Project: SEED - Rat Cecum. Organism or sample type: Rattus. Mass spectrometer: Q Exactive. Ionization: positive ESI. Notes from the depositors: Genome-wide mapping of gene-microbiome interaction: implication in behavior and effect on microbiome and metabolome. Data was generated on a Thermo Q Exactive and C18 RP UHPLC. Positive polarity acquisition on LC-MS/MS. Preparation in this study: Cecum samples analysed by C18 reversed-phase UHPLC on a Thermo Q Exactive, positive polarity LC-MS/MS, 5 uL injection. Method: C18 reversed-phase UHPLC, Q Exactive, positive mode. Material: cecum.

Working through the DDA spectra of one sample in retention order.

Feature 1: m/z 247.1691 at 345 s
247.1693 (100) = C16H23O2+ (precursor)
229.1587 (24) = C16H21O+ (H2O lost)
211.1483 (24) = C16H19+ (2 H2O lost)
201.1636 (18) = C15H21+ (CH2O2 lost)
187.1483 (52) = C14H19+ (C2H4O2 lost)
185.1326 (14) = C14H17+ (C2H6O2 lost)
159.1170 (13) = C12H15+ (C4H8O2 lost)
147.1168 (15) = C11H15+
145.1015 (19) = C11H13+
133.1011 (33) = C10H13+
119.0856 (35) = C9H11+
105.0700 (20) = C8H9+
95.0855 (16) = C7H11+
81.0700 (13) = C6H9+
Result: The ion is C16H23O2+. Estimated probability 1.00.

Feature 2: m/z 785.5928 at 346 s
358.2827 (11)
357.3233 (4)
357.2792 (100) = C24H37O2+
339.2687 (11) = C24H35O+
321.2556 (3)
243.2104 (3)
215.1799 (8) = C16H23+
201.1628 (3)
195.1375 (3)
175.1483 (3)
161.1330 (4)
135.1165 (3)
121.1009 (3)
109.1013 (3)
Result: The ion is C48H81O8+. Class: Steroids and steroid derivatives. Estimated probability 0.99.
Candidates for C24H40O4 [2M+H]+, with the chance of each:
- 0.30 Deoxycholic acid, CC(CCC(=O)O)C1CCC2C3CCC4CC(O)CCC4(C)C3CC(O)C12C
- 0.70 other

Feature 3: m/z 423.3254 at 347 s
423.3254 (100) = C29H43O2+ (precursor)
233.1540 (40) = C15H21O2+
203.1792 (34) = C15H23+
201.1636 (48) = C15H21+
189.1636 (45) = C14H21+
187.1481 (54) = C14H19+
175.1482 (47) = C13H19+
173.1325 (38) = C13H17+
147.1169 (39) = C11H15+
145.1013 (43) = C11H13+
121.1012 (38) = C9H13+
119.0855 (36) = C9H11+
109.1012 (36) = C8H13+
95.0856 (56) = C7H11+
Result: The ion is C29H43O2+. Estimated probability 1.00.

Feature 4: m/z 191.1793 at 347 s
191.1796 (100) = C14H23+ (precursor)
149.1327 (11) = C11H17+ (C3H6 lost)
135.1169 (43) = C10H15+ (C4H8 lost)
123.1168 (4) = C9H15+ (C5H8 lost)
121.1013 (52) = C9H13+ (C5H10 lost)
109.1013 (24) = C8H13+ (C6H10 lost)
107.0856 (25) = C8H11+ (C6H12 lost)
97.1013 (8) = C7H13+ (C7H10 lost)
95.0856 (45) = C7H11+ (C7H12 lost)
93.0700 (15) = C7H9+ (C7H14 lost)
83.0857 (9) = C6H11+
81.0701 (7) = C6H9+
69.0702 (12) = C5H9+
55.0548 (4) = C4H7+
Result: The ion is C14H23+. Estimated probability 1.00.

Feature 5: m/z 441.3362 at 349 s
441.3359 (17) = C29H45O3+ (precursor)
247.1691 (17) = C16H23O2+
233.1538 (100) = C15H21O2+
203.1796 (18) = C15H23+
201.1638 (28) = C15H21+
189.1637 (20) = C14H21+
187.1481 (61) = C14H19+
177.1639 (27) = C13H21+
173.1322 (18) = C13H17+
145.1012 (18) = C11H13+
121.1013 (20) = C9H13+
119.0856 (26) = C9H11+
107.0857 (16) = C8H11+
95.0857 (22) = C7H11+
Result: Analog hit: Obeticholic acid | CCC1C(O)C2C3CCC(C(C)CCC(=O)O)C3(C)CCC2C2(C)CCC(O)CC12 | [M+H-2H2O]+ | delta +56.0262 | +C3H4O. (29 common, 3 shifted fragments) That gives C29H45O3+. The formula is firmer than the structure.

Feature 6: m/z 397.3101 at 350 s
397.3101 (100) = C27H41O2+ (precursor)
379.3101 (8)
298.7631 (6)
209.8385 (6)
194.0008 (6)
173.1329 (6) = C13H17+
159.1173 (11) = C12H15+
145.1018 (11) = C11H13+
143.8932 (6)
133.1013 (7) = C10H13+
109.1017 (8) = C8H13+
105.0701 (12) = C8H9+
96.1319 (6)
95.0859 (8) = C7H11+
Result: The ion is C27H41O2+. Estimated probability 0.92.
Candidates, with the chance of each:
- 0.10 Calcitetrol, C=C1C(=CC=C2CCCC3(C)C2CCC3C(C)CCC(O)C(C)(C)O)CC(O)CC1O as [M+H-2H2O]+
- 0.03 16-Dehydroepicalcitriol, C=C1C(=CC=C2CCCC3(C)C(C(C)CCCC(C)(C)O)=CCC23)CC(O)CC1O as [M+H-H2O]+
- 0.03 C=C1C(=CC=C2CCCC3(C)C2CCC3C(C)C=CC=C(C)C)CC(O)CC1O as [M+H]+
- 0.84 other

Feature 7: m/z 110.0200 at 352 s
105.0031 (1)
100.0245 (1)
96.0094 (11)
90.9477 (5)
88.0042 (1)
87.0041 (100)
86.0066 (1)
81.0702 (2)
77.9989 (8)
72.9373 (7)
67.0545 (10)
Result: Unassigned.

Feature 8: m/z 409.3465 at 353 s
409.3486 (100) = C29H45O+ (precursor)
201.1637 (58) = C15H21+
177.1643 (29) = C13H21+
161.1328 (34) = C12H17+
149.1328 (31) = C11H17+
133.1015 (36) = C10H13+
123.1170 (25) = C9H15+
121.1011 (34) = C9H13+
119.0856 (42) = C9H11+
109.1013 (28) = C8H13+
107.0856 (35) = C8H11+
105.0701 (27) = C8H9+
95.0855 (65) = C7H11+
81.0701 (35) = C6H9+
Result: The ion is C29H45O+. Estimated probability 1.00.
